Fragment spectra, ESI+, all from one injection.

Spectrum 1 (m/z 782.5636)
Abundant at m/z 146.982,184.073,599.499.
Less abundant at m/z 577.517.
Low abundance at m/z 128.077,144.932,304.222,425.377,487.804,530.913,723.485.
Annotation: Composition C42H82NNaO8P+; not identified further. Likely class: Glycerophospholipids. (p = 0.97). Retention time: 43.2 min.
Peak assignments: 146.982 = C2H5NaO4P+

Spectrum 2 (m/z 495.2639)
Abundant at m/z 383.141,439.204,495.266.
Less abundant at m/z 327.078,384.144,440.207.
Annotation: Composition C30H40O4P+; not identified further. Likely class: Organic phosphoric acids and derivatives. (p = 1.00). Retention time: 48.2 min.
Peak assignments: 327.078 = C18H16O4P+; 383.141 = C22H24O4P+; 439.204 = C26H32O4P+; 495.266 = C30H40O4P+ precursor

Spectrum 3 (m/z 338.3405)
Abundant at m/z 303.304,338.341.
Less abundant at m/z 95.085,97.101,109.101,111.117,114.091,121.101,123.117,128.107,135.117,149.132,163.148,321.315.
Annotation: C22H44NO+; most likely C22H43NO as [M+H]+. No structure assigned. Likely class: Fatty Acyls. (p = 0.96). Retention time: 35.6 min.
Peak assignments: 95.085 = C7H11+; 97.101 = C7H13+; 109.101 = C8H13+; 111.117 = C8H15+; 114.091 = C6H12NO+; 121.101 = C9H13+; 123.117 = C9H15+; 128.107 = C7H14NO+; 135.117 = C10H15+; 149.132 = C11H17+; 163.148 = C12H19+; 303.304 = C22H39+; 321.315 = C22H41O+; 338.341 = C22H44NO+ precursor

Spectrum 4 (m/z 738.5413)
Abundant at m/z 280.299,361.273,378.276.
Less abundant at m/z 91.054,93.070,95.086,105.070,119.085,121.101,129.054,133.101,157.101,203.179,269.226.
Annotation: Composition C42H77NO7P+; not identified further. Likely class: Glycerophospholipids. (p = 1.00). Retention time: 45.8 min.
Peak assignments: 91.054 = C7H7+; 93.070 = C7H9+; 95.086 = C7H11+; 105.070 = C8H9+; 119.085 = C9H11+; 121.101 = C9H13+; 129.054 = C6H9O3+; 133.101 = C10H13+; 157.101 = C12H13+; 203.179 = C15H23+; 269.226 = C20H29+; 280.299 = C19H38N+; 361.273 = C23H37O3+; 378.276 = C19H41NO4P+

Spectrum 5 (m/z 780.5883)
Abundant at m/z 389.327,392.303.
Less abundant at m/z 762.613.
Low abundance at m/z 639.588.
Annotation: Composition C45H83NO7P+; not identified further. Likely class: Glycerophospholipids. (p = 0.96). Retention time: 52.2 min.

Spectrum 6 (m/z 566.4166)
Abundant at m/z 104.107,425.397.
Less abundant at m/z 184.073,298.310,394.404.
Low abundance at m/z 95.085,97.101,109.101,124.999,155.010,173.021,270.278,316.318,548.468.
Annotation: Composition C29H61NO7P+; not identified further. Likely class: Glycerophospholipids. (p = 1.00). Retention time: 34.1 min.
Peak assignments: 95.085 = C7H11+; 97.101 = C7H13+; 104.107 = C5H14NO+; 109.101 = C8H13+; 124.999 = C2H6O4P+; 155.010 = C3H8O5P+; 184.073 = C5H15NO4P+; 298.310 = C19H40NO+; 316.318 = C19H42NO2+; 394.404 = C26H52NO+; 425.397 = C27H53O3+

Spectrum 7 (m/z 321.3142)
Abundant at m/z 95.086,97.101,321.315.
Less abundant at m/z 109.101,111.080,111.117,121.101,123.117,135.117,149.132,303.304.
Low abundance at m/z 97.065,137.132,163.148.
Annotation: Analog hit: Lactobacillic acid | CCCCCCC1CC1CCCCCCCCCC(=O)O | [M+H-H2O]+ | delta +42.0470 | +C3H6. 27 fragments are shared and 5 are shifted. Ion formula C22H41O+. Retention time: 28.9 min.
Peak assignments: 95.086 = C7H11+; 97.065 = C6H9O+; 97.101 = C7H13+; 109.101 = C8H13+; 111.080 = C7H11O+; 111.117 = C8H15+; 121.101 = C9H13+; 123.117 = C9H15+; 135.117 = C10H15+; 137.132 = C10H17+; 149.132 = C11H17+; 163.148 = C12H19+; 303.304 = C22H39+; 321.315 = C22H41O+ precursor

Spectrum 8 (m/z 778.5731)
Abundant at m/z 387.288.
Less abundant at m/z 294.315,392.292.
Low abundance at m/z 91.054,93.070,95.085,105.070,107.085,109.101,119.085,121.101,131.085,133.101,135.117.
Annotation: Composition C45H81NO7P+; not identified further. Likely class: Glycerophospholipids. (p = 1.00). Retention time: 49.2 min.
Peak assignments: 91.054 = C7H7+; 93.070 = C7H9+; 95.085 = C7H11+; 105.070 = C8H9+; 107.085 = C8H11+; 109.101 = C8H13+; 119.085 = C9H11+; 121.101 = C9H13+; 131.085 = C10H11+; 133.101 = C10H13+; 294.315 = C20H40N+; 387.288 = C25H39O3+

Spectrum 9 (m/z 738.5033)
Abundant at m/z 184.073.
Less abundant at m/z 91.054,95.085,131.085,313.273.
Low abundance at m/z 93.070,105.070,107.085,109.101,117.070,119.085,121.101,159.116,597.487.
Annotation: Composition C41H73NO8P+; not identified further. Likely class: Glycerophospholipids. (p = 1.00). Retention time: 36.3 min.
Peak assignments: 91.054 = C7H7+; 93.070 = C7H9+; 95.085 = C7H11+; 105.070 = C8H9+; 109.101 = C8H13+; 117.070 = C9H9+; 119.085 = C9H11+; 131.085 = C10H11+; 184.073 = C5H15NO4P+; 313.273 = C19H37O3+; 597.487 = C39H65O4+

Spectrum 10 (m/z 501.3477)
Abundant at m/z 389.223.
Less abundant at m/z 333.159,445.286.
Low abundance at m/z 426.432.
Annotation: C31H50O3P+; most likely C31H49O3P as [M+H]+. No structure assigned. Likely class: Benzene and substituted derivatives. (p = 0.97). Retention time: 30.6 min.
Peak assignments: 333.159 = C19H26O3P+; 389.223 = C23H34O3P+; 445.286 = C27H42O3P+

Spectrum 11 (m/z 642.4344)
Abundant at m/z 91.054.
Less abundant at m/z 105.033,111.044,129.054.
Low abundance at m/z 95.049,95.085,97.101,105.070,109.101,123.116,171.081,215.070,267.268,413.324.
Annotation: C38H60NO7+; most likely C38H56O7 as [M+NH4]+. No structure assigned. (p = 0.97). Retention time: 30.3 min.
Structure candidates for C38H56O7 [M+NH4]+, most likely first: CCCCCCCCCCCCCCCCCC(=O)OCC(O)C1OC(c2ccccc2)OC2COC(c3ccccc3)OC21: 0.12; CC(C)CCCCCCCCCCCCCCC(=O)OCC(O)C1OC(c2ccccc2)OC2COC(c3ccccc3)OC21: 0.04; none of these: 0.84
Peak assignments: 91.054 = C7H7+; 105.033 = C7H5O+; 111.044 = C6H7O2+; 129.054 = C6H9O3+; 413.324 = C24H45O5+

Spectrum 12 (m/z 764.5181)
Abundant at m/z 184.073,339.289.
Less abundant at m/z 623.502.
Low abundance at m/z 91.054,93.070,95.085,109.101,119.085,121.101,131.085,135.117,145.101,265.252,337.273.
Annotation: Composition C43H75NO8P+; not identified further. Likely class: Glycerophospholipids. (p = 0.98). Retention time: 36.5 min.
Peak assignments: 91.054 = C7H7+; 95.085 = C7H11+; 121.101 = C9H13+; 131.085 = C10H11+; 184.073 = C5H15NO4P+; 265.252 = C18H33O+; 337.273 = C21H37O3+; 339.289 = C21H39O3+; 623.502 = C41H67O4+

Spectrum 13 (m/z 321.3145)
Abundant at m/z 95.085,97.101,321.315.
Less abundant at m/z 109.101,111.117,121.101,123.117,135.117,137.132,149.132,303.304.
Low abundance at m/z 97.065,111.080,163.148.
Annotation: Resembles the [M+H-H2O]+ spectrum of Lactobacillic acid (CCCCCCC1CC1CCCCCCCCCC(=O)O, m/z 279.2682); the precursor differs by +C3H6. (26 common, 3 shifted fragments) Ion formula C22H41O+. Retention time: 30.0 min.
Peak assignments: 95.085 = C7H11+; 97.065 = C6H9O+; 97.101 = C7H13+; 109.101 = C8H13+; 111.080 = C7H11O+; 111.117 = C8H15+; 121.101 = C9H13+; 123.117 = C9H15+; 135.117 = C10H15+; 137.132 = C10H17+; 149.132 = C11H17+; 163.148 = C12H19+; 303.304 = C22H39+; 321.315 = C22H41O+ precursor

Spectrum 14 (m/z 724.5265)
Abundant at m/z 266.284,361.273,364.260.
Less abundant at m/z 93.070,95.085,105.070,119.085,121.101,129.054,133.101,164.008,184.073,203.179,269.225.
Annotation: Composition C41H75NO7P+; not identified further. Likely class: Glycerophospholipids. (p = 1.00). Retention time: 49.2 min.
Peak assignments: 93.070 = C7H9+; 95.085 = C7H11+; 105.070 = C8H9+; 119.085 = C9H11+; 121.101 = C9H13+; 129.054 = C6H9O3+; 133.101 = C10H13+; 184.073 = C5H15NO4P+; 203.179 = C15H23+; 266.284 = C18H36N+; 269.225 = C20H29+; 361.273 = C23H37O3+; 364.260 = C18H39NO4P+

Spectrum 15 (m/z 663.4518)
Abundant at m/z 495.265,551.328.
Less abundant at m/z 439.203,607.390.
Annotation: [M+H]+, C42H63O4P, CC(C)(C)c1ccc(OP(=O)(Oc2ccc(C(C)(C)C)cc2C(C)(C)C)Oc2ccc(C(C)(C)C)cc2C(C)(C)C)c(C(C)(C)C)c1, Tris(2,4-di-tert-butylphenyl)phosphate [level 2]. Class: Organic acids and derivatives > Organic phosphoric acids and derivatives. Retention time: 47.7 min.
Peak assignments: 439.203 = C26H32O4P+; 495.265 = C30H40O4P+; 551.328 = C34H48O4P+; 607.390 = C38H56O4P+

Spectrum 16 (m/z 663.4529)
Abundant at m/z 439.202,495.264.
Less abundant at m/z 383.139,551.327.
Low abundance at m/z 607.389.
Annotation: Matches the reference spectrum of Tris(2,4-di-tert-butylphenyl)phosphate. Formula C42H63O4P, ion [M+H]+, structure C(C)(C)(C)c1cc(C(C)(C)C)ccc1OP(=O)(Oc1ccc(C(C)(C)C)cc1C(C)(C)C)Oc1ccc(C(C)(C)C)cc1C(C)(C)C. Compound class: Organic phosphoric acids and derivatives. Retention time: 71.8 min.
Peak assignments: 383.139 = C22H24O4P+; 439.202 = C26H32O4P+; 495.264 = C30H40O4P+; 551.327 = C34H48O4P+; 607.389 = C38H56O4P+

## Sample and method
Source: Homo sapiens
Acquired on: LTQ Orbitrap Velos
Preparation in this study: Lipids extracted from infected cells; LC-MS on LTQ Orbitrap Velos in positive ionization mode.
Time: 12 h post-infection
Method: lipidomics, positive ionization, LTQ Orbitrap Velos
Strain: 2B4
Material: cells
Dose: MOI 5
Treatment: icSARS-CoV infection
Project: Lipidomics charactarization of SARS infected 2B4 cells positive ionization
